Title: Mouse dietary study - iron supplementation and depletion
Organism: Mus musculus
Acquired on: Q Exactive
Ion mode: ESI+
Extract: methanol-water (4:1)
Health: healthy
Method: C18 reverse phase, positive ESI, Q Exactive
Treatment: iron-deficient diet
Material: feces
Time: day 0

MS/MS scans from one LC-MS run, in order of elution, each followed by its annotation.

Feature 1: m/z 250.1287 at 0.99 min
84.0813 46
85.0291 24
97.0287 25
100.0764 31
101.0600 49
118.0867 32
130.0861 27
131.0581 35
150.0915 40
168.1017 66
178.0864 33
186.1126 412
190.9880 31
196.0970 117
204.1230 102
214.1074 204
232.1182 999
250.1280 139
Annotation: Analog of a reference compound (CC(C)CC(NC(C=O)C(O)C(O)C(O)CO)C(=O)O); mass difference -44.0262, -C2H4O. (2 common, 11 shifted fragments) Formula C10H19NO6, [M+H]+. The link is tentative.
Assigned peaks: 250.1280: C10H20NO6+ precursor; 232.1182: C10H18NO5+; 214.1074: C10H16NO4+; 204.1230: C9H18NO4+; 196.0970: C10H14NO3+; 186.1126: C9H16NO3+; 168.1017: C9H14NO2+; 150.0915: C9H12NO+; 130.0861: C6H12NO2+; 97.0287: C5H5O2+; 85.0291: C4H5O2+; 84.0813: C5H10N+

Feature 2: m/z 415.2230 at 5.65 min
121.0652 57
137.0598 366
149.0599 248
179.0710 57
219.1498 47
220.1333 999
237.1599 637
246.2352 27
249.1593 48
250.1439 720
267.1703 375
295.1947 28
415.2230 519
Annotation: Likely formula C23H30N2O5 ([M+H]+, ion C23H31N2O5+). Class: Phenols.
Assigned peaks: 415.2230: C23H31N2O5+ precursor; 267.1703: C14H23N2O3+; 250.1439: C14H20NO3+; 249.1593: C14H21N2O2+; 237.1599: C13H21N2O2+; 220.1333: C13H18NO2+; 219.1498: C13H19N2O+; 179.0710: C10H11O3+; 149.0599: C9H9O2+; 137.0598: C8H9O2+; 121.0652: C8H9O+
Candidates for C23H30N2O5 [M+H]+, with the chance of each: COc1cc(CCC(=O)NCCCCNC(=O)CCc2ccc(O)cc2)ccc1O (in silico), p=20%; something else, p=80%

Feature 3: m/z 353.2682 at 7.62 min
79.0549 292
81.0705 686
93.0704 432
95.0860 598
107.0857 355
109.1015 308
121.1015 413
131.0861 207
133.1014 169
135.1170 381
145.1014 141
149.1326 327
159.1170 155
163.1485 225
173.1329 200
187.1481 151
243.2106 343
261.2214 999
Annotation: Ion formula C21H37O4+; adduct and structure open.
Assigned peaks: 261.2214: C18H29O+; 243.2106: C18H27+; 187.1481: C14H19+; 173.1329: C13H17+; 163.1485: C12H19+; 159.1170: C12H15+; 149.1326: C11H17+; 145.1014: C11H13+; 133.1014: C10H13+; 131.0861: C10H11+; 109.1015: C8H13+; 107.0857: C8H11+; 95.0860: C7H11+; 93.0704: C7H9+; 81.0705: C6H9+; 79.0549: C6H7+

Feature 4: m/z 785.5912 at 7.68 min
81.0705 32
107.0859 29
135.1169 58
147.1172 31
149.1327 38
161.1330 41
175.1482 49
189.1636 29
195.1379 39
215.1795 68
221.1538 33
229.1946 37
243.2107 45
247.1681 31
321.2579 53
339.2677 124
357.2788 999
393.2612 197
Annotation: Ion formula C48H81O8+; adduct and structure open. Class: Steroids and steroid derivatives.
Assigned peaks: 357.2788: C24H37O2+; 339.2677: C24H35O+; 321.2579: C24H33+; 243.2107: C18H27+; 215.1795: C16H23+; 175.1482: C13H19+; 161.1330: C12H17+
Candidates for C24H40O4 [2M+H]+, with the chance of each: Deoxycholic acid, CC(CCC(=O)O)C1CCC2C3CCC4CC(O)CCC4(C)C3CC(O)C12C, p=30%; ChenoDeoxyCholic acid, CC(CCC(=O)O)C1CCC2C3C(O)CC4CC(O)CCC4(C)C3CCC12C, p=14%; Hyodeoxycholic acid, CC(CCC(=O)O)C1CCC2C3CC(O)C4CC(O)CCC4(C)C3CCC12C, p=7%; 1beta,3alpha-Dihydroxy-5beta-cholan-24-oic Acid, CC(CCC(=O)O)C1CCC2C3CCC4CC(O)CC(O)C4(C)C3CCC12C, p=4%; CC(CCC(=O)O)C1CCC2C3CCC4CC(O)CCC4(C)C3C(O)CC12C, p=4%; something else, p=41%

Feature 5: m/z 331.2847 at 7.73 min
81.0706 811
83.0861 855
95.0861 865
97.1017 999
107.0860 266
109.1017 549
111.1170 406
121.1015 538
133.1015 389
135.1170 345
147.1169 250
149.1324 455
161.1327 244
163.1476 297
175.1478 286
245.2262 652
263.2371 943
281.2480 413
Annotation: Likely formula C19H38O4 ([M+H]+, ion C19H39O4+). Class: Fatty Acyls.
Assigned peaks: 281.2480: C18H33O2+; 263.2371: C18H31O+; 245.2262: C18H29+; 175.1478: C13H19+; 163.1476: C12H19+; 161.1327: C12H17+; 149.1324: C11H17+; 147.1169: C11H15+; 133.1015: C10H13+; 111.1170: C8H15+; 109.1017: C8H13+; 107.0860: C8H11+; 97.1017: C7H13+; 95.0861: C7H11+; 83.0861: C6H11+; 81.0706: C6H9+
Candidates for C19H38O4 [M+H]+, with the chance of each: methyl 10,18-dihydroxyoctadecanoate, COC(=O)CCCCCCCCC(O)CCCCCCCCO, p=17%; methyl 9,18-dihydroxyoctadecanoate, COC(=O)CCCCCCCC(O)CCCCCCCCCO, p=16%; methyl 9,10-dihydroxyoctadecanoate, CCCCCCCCC(O)C(O)CCCCCCCC(=O)OC, p=6%; something else, p=61%

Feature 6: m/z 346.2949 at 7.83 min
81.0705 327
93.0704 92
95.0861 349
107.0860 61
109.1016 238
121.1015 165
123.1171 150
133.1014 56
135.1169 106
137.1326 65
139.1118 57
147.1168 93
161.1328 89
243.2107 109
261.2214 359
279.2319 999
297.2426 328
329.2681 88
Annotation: Likely formula C19H36O4 ([M+NH4]+, ion C19H40NO4+).
Assigned peaks: 329.2681: C19H37O4+; 297.2426: C18H33O3+; 279.2319: C18H31O2+; 261.2214: C18H29O+; 243.2107: C18H27+; 161.1328: C12H17+; 147.1168: C11H15+; 139.1118: C9H15O+; 137.1326: C10H17+; 133.1014: C10H13+; 123.1171: C9H15+; 109.1016: C8H13+; 107.0860: C8H11+; 95.0861: C7H11+; 93.0704: C7H9+; 81.0705: C6H9+

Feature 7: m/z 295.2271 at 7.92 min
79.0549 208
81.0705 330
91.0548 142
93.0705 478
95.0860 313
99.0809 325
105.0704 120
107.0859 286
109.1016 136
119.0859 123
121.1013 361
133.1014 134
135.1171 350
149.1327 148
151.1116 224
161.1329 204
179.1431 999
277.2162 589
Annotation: C18H30O3, seen as [M+H]+: FA 18:3;O.
Assigned peaks: 277.2162: C18H29O2+; 179.1431: C12H19O+; 161.1329: C12H17+; 151.1116: C10H15O+; 149.1327: C11H17+; 133.1014: C10H13+; 119.0859: C9H11+; 109.1016: C8H13+; 107.0859: C8H11+; 105.0704: C8H9+; 99.0809: C6H11O+; 95.0860: C7H11+; 93.0705: C7H9+; 91.0548: C7H7+; 81.0705: C6H9+; 79.0549: C6H7+

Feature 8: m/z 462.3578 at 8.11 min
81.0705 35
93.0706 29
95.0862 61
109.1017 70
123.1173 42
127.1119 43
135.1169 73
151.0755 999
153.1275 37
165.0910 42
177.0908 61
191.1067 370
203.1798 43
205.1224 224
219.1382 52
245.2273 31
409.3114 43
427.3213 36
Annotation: Ion formula C28H48NO4+; adduct and structure open.
Assigned peaks: 409.3114: C28H41O2+; 219.1382: C14H19O2+; 205.1224: C13H17O2+; 203.1798: C15H23+; 191.1067: C12H15O2+; 177.0908: C11H13O2+; 165.0910: C10H13O2+; 151.0755: C9H11O2+; 127.1119: C8H15O+; 123.1173: C9H15+; 109.1017: C8H13+; 95.0862: C7H11+

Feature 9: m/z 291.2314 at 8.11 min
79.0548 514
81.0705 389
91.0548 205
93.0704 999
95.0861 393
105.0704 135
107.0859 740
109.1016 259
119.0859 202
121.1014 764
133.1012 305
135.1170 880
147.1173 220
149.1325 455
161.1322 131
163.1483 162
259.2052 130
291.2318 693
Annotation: Ion formula C19H31O2+; adduct and structure open. Class: Fatty Acyls.
Assigned peaks: 291.2318: C19H31O2+ precursor; 259.2052: C18H27O+; 163.1483: C12H19+; 161.1322: C12H17+; 149.1325: C11H17+; 147.1173: C11H15+; 133.1012: C10H13+; 119.0859: C9H11+; 109.1016: C8H13+; 107.0859: C8H11+; 105.0704: C8H9+; 95.0861: C7H11+; 93.0704: C7H9+; 91.0548: C7H7+; 81.0705: C6H9+; 79.0548: C6H7+

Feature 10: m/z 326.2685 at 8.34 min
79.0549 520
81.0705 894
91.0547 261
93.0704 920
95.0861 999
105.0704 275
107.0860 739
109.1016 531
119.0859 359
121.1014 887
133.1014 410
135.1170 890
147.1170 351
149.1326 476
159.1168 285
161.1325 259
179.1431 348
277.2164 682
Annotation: Ion formula C19H36NO3+; adduct and structure open.
Assigned peaks: 277.2164: C18H29O2+; 179.1431: C12H19O+; 161.1325: C12H17+; 159.1168: C12H15+; 149.1326: C11H17+; 147.1170: C11H15+; 133.1014: C10H13+; 119.0859: C9H11+; 109.1016: C8H13+; 107.0860: C8H11+; 105.0704: C8H9+; 95.0861: C7H11+; 93.0704: C7H9+; 91.0547: C7H7+; 81.0705: C6H9+; 79.0549: C6H7+

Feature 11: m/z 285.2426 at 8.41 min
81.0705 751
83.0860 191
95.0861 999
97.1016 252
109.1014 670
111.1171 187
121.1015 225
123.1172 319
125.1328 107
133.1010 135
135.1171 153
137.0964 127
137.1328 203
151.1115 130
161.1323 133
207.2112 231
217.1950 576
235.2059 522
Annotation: Ion formula C17H33O3+; adduct and structure open.
Assigned peaks: 235.2059: C16H27O+; 217.1950: C16H25+; 207.2112: C15H27+; 151.1115: C10H15O+; 137.1328: C10H17+; 137.0964: C9H13O+; 133.1010: C10H13+; 125.1328: C9H17+; 123.1172: C9H15+; 111.1171: C8H15+; 109.1014: C8H13+; 97.1016: C7H13+; 95.0861: C7H11+; 83.0860: C6H11+; 81.0705: C6H9+

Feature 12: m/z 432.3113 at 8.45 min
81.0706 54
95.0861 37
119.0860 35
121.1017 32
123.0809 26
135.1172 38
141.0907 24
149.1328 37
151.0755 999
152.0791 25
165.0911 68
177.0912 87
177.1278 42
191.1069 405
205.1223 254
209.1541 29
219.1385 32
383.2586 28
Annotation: Ion formula C26H42NO4+; adduct and structure open.
Assigned peaks: 205.1223: C13H17O2+; 191.1069: C12H15O2+; 177.1278: C12H17O+; 177.0912: C11H13O2+; 165.0911: C10H13O2+; 151.0755: C9H11O2+; 81.0706: C6H9+

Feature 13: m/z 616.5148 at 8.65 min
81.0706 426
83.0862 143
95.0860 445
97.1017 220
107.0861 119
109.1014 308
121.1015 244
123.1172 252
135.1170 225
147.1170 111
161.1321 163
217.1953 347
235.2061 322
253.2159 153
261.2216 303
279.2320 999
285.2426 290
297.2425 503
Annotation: Ion formula C35H70NO7+; adduct and structure open.
Assigned peaks: 297.2425: C18H33O3+; 285.2426: C17H33O3+; 279.2320: C18H31O2+; 261.2216: C18H29O+; 253.2159: C16H29O2+; 235.2061: C16H27O+; 217.1953: C16H25+; 161.1321: C12H17+; 147.1170: C11H15+; 123.1172: C9H15+; 109.1014: C8H13+; 107.0861: C8H11+; 97.1017: C7H13+; 95.0860: C7H11+; 83.0862: C6H11+; 81.0706: C6H9+
